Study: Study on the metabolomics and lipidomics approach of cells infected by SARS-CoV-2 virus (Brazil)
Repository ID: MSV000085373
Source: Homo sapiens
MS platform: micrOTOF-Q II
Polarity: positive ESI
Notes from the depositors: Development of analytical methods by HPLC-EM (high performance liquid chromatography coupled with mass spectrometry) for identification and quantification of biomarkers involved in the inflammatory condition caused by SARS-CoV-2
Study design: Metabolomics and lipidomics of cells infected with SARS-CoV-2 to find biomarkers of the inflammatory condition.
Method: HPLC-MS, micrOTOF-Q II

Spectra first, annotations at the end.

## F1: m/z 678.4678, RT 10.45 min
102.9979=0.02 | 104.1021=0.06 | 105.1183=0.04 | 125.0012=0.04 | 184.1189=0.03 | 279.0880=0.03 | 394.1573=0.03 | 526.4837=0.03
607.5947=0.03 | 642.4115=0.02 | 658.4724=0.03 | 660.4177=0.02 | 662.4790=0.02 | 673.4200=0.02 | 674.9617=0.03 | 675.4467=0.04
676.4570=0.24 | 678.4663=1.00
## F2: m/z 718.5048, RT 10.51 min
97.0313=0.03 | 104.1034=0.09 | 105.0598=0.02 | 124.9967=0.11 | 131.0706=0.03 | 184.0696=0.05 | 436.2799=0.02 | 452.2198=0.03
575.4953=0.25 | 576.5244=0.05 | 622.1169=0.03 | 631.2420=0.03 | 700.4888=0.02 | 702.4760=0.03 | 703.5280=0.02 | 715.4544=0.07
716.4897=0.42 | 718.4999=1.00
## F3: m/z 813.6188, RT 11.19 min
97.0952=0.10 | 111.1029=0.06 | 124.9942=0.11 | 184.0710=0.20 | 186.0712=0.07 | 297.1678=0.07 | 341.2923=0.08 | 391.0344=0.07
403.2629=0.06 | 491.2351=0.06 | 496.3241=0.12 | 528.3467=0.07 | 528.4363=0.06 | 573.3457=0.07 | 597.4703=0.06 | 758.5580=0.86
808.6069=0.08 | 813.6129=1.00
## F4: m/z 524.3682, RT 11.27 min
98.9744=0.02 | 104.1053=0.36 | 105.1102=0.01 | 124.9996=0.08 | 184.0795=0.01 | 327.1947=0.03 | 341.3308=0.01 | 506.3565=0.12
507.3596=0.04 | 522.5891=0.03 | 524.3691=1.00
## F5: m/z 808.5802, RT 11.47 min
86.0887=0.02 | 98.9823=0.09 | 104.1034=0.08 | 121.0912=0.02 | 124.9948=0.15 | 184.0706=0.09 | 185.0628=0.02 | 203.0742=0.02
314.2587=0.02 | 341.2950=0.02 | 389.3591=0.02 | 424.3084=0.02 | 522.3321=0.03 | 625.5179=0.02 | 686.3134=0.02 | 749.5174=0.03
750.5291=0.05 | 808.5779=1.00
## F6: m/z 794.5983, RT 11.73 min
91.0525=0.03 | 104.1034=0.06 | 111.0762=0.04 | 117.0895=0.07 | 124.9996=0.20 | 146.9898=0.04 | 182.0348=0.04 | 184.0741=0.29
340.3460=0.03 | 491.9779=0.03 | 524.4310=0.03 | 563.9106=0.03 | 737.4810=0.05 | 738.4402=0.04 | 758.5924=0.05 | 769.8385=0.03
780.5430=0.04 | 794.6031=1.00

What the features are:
F1 (678.4678): Unassigned.
F2 (718.5048): No confident match or formula.
F3 (813.6188): Unassigned.
F4 (524.3682): Ion formula C26H55NO7P+; adduct and structure open.
F5 (808.5802): Level 3: PC 38:5 | C46H82NO8P | [M+H]+.
F6 (794.5983): ether phosphatidylcholine; PC O-38:5; C46H84NO7P; [M+H]+. Only the total of carbons and double bonds is known.
